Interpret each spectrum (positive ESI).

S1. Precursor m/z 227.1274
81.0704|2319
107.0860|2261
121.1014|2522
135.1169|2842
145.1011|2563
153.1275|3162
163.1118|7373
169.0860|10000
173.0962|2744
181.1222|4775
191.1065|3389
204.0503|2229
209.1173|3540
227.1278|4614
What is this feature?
Fragments: 181.1222 C11H17O2+, 169.0860 C9H13O3+, 163.1118 C11H15O+. C12H19O4+; most likely C12H18O4 as [M+H]+. No structure assigned. (p = 0.84). Elutes at 9.1 min.
Candidates for C12H18O4 [M+H]+, with the chance of each: 5% bis(prop-2-enyl) hexanedioate, C=CCOC(=O)CCCCC(=O)OCC=C | 4% 5-[4-(5-oxooxolan-2-yl)butyl]oxolan-2-one, O=C1CCC(CCCCC2CCC(=O)O2)O1 | 91% other

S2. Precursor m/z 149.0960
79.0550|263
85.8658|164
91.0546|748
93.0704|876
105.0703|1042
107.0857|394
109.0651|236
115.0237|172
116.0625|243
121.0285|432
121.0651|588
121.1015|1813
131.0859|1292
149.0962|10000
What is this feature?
Assigned ions: 131.0859 C10H11+, 121.1015 C9H13+, 121.0651 C8H9O+, 105.0703 C8H9+, 93.0704 C7H9+, 91.0546 C7H7+. The ion is C10H13O+. (p = 1.00). Elutes at 8.3 min.

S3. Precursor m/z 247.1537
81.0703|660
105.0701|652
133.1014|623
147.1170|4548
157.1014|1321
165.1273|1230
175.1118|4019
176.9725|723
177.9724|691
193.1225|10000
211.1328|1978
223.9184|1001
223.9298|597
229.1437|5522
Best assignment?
Peaks explained: 229.1437 C12H21O4+, 193.1225 C12H17O2+, 147.1170 C11H15+. C12H23O5+; most likely C12H22O5 as [M+H]+. No structure assigned. (p = 0.94). Elutes at 8.7 min.
Candidates for C12H22O5 [M+H]+, with the chance of each: 30% 3-hydroxydodecanedioic acid, O=C(O)CCCCCCCCC(O)CC(=O)O | 8% 6-hydroxydodecanedioic acid, O=C(O)CCCCCC(O)CCCCC(=O)O | 5% 5-hydroxydodecanedioic acid, O=C(O)CCCCCCC(O)CCCC(=O)O | 57% other

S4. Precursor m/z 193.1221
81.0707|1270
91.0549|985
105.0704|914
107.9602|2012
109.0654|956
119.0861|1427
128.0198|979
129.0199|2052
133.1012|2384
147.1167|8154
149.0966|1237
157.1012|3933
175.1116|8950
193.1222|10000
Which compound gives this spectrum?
Fragments: 175.1116 C12H15O+, 157.1012 C12H13+, 147.1167 C11H15+, 133.1012 C10H13+, 119.0861 C9H11+, 81.0707 C6H9+. The ion is C12H17O2+. (p = 1.00). Elutes at 9.2 min.

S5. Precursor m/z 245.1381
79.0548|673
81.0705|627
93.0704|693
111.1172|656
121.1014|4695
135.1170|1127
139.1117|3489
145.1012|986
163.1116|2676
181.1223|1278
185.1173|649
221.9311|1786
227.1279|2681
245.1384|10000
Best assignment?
Peaks explained: 139.1117 C9H15O+, 121.1014 C9H13+. The ion is C12H21O5+. (p = 1.00). Elutes at 8.2 min.

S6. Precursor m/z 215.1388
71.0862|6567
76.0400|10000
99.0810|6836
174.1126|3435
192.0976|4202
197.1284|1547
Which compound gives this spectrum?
Assigned ions: 174.1126 C8H16NO3+, 99.0810 C6H11O+, 76.0400 C2H6NO2+, 71.0862 C5H11+. The ion is C10H19N2O3+. (p = 0.99). Elutes at 8.2 min.

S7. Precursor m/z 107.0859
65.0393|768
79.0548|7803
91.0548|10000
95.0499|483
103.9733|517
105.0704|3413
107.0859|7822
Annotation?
Peaks explained: 91.0548 C7H7+, 79.0548 C6H7+, 65.0393 C5H5+. The ion is C8H11+. May be an in-source fragment. (p = 1.00). Elutes at 8.1 min.

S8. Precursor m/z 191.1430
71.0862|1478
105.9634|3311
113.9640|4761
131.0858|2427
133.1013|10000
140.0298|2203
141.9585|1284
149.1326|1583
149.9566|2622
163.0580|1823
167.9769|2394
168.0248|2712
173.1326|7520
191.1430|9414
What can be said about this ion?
The ion is C13H19O+. Another ion of the same compound would help confirm this. (p = 0.97). Elutes at 8.7 min.

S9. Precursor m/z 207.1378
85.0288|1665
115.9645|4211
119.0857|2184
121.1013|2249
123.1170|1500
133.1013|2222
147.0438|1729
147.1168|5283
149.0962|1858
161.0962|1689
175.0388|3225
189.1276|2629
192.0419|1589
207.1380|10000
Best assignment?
Fragment formulas: 189.1276 C13H17O+, 147.1168 C11H15+, 121.1013 C9H13+. The ion is C13H19O2+. (p = 0.99). Elutes at 8.7 min.

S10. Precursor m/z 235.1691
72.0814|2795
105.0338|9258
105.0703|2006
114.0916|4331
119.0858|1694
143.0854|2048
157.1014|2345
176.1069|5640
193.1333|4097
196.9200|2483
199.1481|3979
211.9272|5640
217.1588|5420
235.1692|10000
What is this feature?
Fragment formulas: 217.1588 C15H21O+, 105.0338 C7H5O+. C15H23O2+; most likely C15H22O2 as [M+H]+. No structure assigned. (p = 0.95). Elutes at 8.5 min.

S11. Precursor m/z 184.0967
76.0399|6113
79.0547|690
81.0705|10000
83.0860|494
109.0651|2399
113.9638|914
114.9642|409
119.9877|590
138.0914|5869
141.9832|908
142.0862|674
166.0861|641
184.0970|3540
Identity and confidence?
Fragment formulas: 138.0914 C8H12NO+, 81.0705 C6H9+, 76.0399 C2H6NO2+. C9H14NO3+; most likely C9H13NO3 as [M+H]+. No structure assigned. (p = 0.91). Elutes at 8.5 min.
Candidates for C9H13NO3 [M+H]+, with the chance of each: 12% 3,4,5,6-Tetrahydrohippuric acid, O=C(O)C=NC(=O)C1CCCCC1 | 4% 2-(hept-6-ynoylamino)acetic acid, C#CCCCCC(=O)NCC(=O)O (in silico) | 84% other

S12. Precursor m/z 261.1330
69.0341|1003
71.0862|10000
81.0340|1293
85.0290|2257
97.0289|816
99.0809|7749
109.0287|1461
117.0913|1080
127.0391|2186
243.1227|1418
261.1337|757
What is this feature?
Assigned ions: 243.1227 C12H19O5+, 127.0391 C6H7O3+, 109.0287 C6H5O2+, 99.0809 C6H11O+, 85.0290 C4H5O2+, 71.0862 C5H11+. The ion is C12H21O6+. (p = 1.00). Elutes at 8.3 min.

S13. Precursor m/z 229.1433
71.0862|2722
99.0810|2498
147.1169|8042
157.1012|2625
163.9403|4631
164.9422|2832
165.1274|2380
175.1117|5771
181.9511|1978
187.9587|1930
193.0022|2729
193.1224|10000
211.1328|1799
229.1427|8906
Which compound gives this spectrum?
The ion is C12H21O4+. (p = 0.99). Elutes at 8.7 min.
Candidates, with the chance of each: 8% CCCCC1OC(=O)C2CC(O)C(O)CC12 as [M+H]+ | 4% 6-hydroxydodecanedioic acid, O=C(O)CCCCCC(O)CCCCC(=O)O as [M+H-H2O]+ | 88% other

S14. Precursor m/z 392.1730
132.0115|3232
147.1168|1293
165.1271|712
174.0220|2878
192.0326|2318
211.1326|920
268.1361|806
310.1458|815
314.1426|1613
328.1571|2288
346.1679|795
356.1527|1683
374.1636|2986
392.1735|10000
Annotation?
Fragments: 374.1636 C17H28NO6S+, 192.0326 C6H10NO4S+, 174.0220 C6H8NO3S+, 132.0115 C4H6NO2S+. The ion is C17H30NO7S+. (p = 0.94). Elutes at 8.3 min.

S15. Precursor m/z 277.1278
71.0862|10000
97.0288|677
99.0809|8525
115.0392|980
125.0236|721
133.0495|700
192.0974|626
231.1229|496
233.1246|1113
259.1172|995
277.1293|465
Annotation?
Peaks explained: 133.0495 C5H9O4+, 125.0236 C6H5O3+, 115.0392 C5H7O3+, 99.0809 C6H11O+, 97.0288 C5H5O2+, 71.0862 C5H11+. The ion is C12H21O7+. (p = 1.00). Elutes at 8.2 min.

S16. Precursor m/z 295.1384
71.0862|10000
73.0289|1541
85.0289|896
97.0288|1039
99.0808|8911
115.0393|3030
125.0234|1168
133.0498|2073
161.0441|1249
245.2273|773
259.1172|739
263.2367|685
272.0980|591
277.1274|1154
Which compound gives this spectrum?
Peaks explained: 99.0808 C6H11O+, 71.0862 C5H11+. C12H23O8+; most likely C12H22O8 as [M+H]+. No structure assigned. (p = 0.98). Elutes at 8.6 min.

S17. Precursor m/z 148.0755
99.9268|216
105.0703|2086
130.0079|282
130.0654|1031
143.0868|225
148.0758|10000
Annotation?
Main product ions: 130.0654 C9H8N+, 105.0703 C8H9+. The ion is C9H10NO+. (p = 0.99). Elutes at 9.0 min.

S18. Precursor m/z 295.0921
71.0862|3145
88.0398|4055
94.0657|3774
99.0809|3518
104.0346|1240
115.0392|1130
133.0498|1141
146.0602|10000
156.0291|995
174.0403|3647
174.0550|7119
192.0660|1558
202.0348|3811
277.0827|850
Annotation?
Fragments: 174.0550 C10H8NO2+, 146.0602 C9H8NO+. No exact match. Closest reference: a known compound, CC(=O)NC(CC(=O)c1ccccc1N)C(=O)O ([M+H]+ 251.1026), shifted by +43.9898 (+CO2). Formula C13H14N2O6, [M+H]+. Treat the relationship as a lead only. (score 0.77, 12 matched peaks). Elutes at 8.0 min.

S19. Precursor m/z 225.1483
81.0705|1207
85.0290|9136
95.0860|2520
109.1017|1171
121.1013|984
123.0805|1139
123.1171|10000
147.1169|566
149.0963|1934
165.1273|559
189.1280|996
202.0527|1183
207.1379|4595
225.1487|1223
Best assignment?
Fragments: 207.1379 C13H19O2+, 123.1171 C9H15+, 95.0860 C7H11+, 85.0290 C4H5O2+. The ion is C13H21O3+. (p = 1.00). Elutes at 8.2 min.

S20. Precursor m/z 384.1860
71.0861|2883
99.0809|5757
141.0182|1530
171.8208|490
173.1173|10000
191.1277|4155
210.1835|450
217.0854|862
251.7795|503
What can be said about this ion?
Fragments: 191.1277 C9H19O4+, 173.1173 C9H17O3+, 141.0182 C6H5O4+, 99.0809 C6H11O+, 71.0861 C5H11+. C15H30NO10+; most likely C15H26O10 as [M+NH4]+. No structure assigned. (p = 0.98). Elutes at 8.7 min.

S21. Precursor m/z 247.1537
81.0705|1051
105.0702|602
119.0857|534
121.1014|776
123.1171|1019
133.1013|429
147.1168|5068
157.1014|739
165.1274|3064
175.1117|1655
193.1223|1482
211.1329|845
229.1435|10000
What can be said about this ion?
Main product ions: 229.1435 C12H21O4+, 147.1168 C11H15+. C12H23O5+; most likely C12H22O5 as [M+H]+. No structure assigned. (p = 0.99). Elutes at 9.2 min.
Candidates for C12H22O5 [M+H]+, with the chance of each: 30% 3-hydroxydodecanedioic acid, O=C(O)CCCCCCCCC(O)CC(=O)O | 8% 6-hydroxydodecanedioic acid, O=C(O)CCCCCC(O)CCCCC(=O)O | 5% 5-hydroxydodecanedioic acid, O=C(O)CCCCCCC(O)CCCC(=O)O | 57% other

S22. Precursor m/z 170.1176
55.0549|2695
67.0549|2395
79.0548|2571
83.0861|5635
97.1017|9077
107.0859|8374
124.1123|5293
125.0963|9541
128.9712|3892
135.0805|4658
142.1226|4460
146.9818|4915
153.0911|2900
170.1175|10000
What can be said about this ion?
Main product ions: 135.0805 C9H11O+, 125.0963 C8H13O+, 124.1123 C8H14N+, 107.0859 C8H11+, 97.1017 C7H13+, 83.0861 C6H11+. The ion is C9H16NO2+. (p = 1.00). Elutes at 8.1 min.

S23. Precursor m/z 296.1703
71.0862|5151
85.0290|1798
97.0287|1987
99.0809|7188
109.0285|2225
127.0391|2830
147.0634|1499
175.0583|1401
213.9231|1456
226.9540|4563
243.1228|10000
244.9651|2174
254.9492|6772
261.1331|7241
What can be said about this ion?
Fragments: 261.1331 C12H21O6+, 243.1228 C12H19O5+. C12H26NO7+; most likely C12H22O7 as [M+NH4]+. No structure assigned. (p = 0.99). Elutes at 8.1 min.
Candidates for C12H22O7 [M+NH4]+, with the chance of each: 10% [(2R,3R,4S,5R)-2,3,4,5-tetrahydroxy-6-oxohexyl] hexanoate, CCCCCC(=O)OCC(O)C(O)C(O)C(O)C=O | 8% CCCCCC(=O)OCC1OC(O)C(O)C(O)C1O | 82% other

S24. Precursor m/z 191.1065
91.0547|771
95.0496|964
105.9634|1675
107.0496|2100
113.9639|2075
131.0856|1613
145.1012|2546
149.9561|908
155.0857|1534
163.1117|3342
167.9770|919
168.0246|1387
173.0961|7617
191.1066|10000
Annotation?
Fragments: 173.0961 C12H13O+, 163.1117 C11H15O+. The ion is C12H15O2+. (p = 1.00). Elutes at 9.2 min.

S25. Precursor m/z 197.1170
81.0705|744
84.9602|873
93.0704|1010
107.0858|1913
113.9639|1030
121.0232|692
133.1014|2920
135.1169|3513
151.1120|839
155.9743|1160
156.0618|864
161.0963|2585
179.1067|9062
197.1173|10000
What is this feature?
Assigned ions: 179.1067 C11H15O2+, 135.1169 C10H15+, 133.1014 C10H13+. Tentative: Loliolide (C11H16O3, [M+H]+), CC1(C)CC(O)CC2(C)OC(=O)C=C12, or a close isomer. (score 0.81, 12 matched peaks). Elutes at 8.6 min.

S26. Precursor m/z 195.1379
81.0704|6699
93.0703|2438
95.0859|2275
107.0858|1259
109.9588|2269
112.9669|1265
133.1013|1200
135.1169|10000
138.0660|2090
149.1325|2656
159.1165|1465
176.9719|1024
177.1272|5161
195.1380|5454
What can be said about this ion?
Peaks explained: 177.1272 C12H17O+, 149.1325 C11H17+, 135.1169 C10H15+, 81.0704 C6H9+. C12H19O2+; most likely C12H18O2 as [M+H]+. No structure assigned. Class: Lactones. (p = 0.93). Elutes at 9.0 min.

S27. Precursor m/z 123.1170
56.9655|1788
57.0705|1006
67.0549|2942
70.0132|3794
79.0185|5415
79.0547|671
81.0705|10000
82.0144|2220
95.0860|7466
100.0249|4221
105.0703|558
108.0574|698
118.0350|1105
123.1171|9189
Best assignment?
Main product ions: 95.0860 C7H11+, 81.0705 C6H9+, 67.0549 C5H7+. The ion is C9H15+. (p = 1.00). Elutes at 8.3 min.

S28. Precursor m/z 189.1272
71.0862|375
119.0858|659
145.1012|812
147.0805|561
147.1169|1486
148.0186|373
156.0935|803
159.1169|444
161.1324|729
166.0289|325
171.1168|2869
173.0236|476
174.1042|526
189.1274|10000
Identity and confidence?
Fragments: 171.1168 C13H15+, 147.1169 C11H15+. The ion is C13H17O+. (p = 0.99). Elutes at 8.3 min.

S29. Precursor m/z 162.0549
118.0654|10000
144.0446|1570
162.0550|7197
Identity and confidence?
[M+H]+ of Indole-3-carboxylic acid (C9H7NO2); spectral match. O=C(O)c1c[nH]c2ccccc12. Elutes at 8.9 min.

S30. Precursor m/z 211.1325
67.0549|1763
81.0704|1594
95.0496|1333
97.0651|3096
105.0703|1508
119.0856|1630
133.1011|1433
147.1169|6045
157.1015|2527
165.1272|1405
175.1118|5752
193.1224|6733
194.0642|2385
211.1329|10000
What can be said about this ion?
Main product ions: 193.1224 C12H17O2+, 175.1118 C12H15O+, 157.1015 C12H13+, 147.1169 C11H15+, 97.0651 C6H9O+, 67.0549 C5H7+. The ion is C12H19O3+. May be an in-source fragment. (p = 0.99). Elutes at 8.8 min.

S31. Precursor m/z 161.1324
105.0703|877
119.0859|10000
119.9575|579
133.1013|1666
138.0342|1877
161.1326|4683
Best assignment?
Peaks explained: 133.1013 C10H13+, 119.0859 C9H11+, 105.0703 C8H9+. The ion is C12H17+. (p = 1.00). Elutes at 8.3 min.

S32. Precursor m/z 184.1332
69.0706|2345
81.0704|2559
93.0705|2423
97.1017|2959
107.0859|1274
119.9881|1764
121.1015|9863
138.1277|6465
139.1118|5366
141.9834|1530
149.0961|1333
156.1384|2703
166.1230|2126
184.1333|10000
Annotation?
Peaks explained: 156.1384 C9H18NO+, 139.1118 C9H15O+, 138.1277 C9H16N+, 121.1015 C9H13+, 97.1017 C7H13+, 81.0704 C6H9+. The ion is C10H18NO2+. (p = 1.00). Elutes at 8.9 min.

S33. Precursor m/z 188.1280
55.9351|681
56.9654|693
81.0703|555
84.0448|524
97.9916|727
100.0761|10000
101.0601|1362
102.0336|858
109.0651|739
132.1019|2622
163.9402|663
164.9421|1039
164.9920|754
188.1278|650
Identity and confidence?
Assigned ions: 132.1019 C6H14NO2+, 109.0651 C7H9O+, 101.0601 C5H9O2+, 100.0761 C5H10NO+. The ion is C9H18NO3+. (p = 0.99). Elutes at 8.5 min.

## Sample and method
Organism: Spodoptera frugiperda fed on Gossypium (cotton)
MS platform: Q Exactive
Preparation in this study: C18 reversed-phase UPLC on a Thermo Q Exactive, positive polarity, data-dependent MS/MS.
Material: larval faeces
Method: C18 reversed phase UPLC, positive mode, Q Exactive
Study: Massive Cotton pos gutcontent faeces
MassIVE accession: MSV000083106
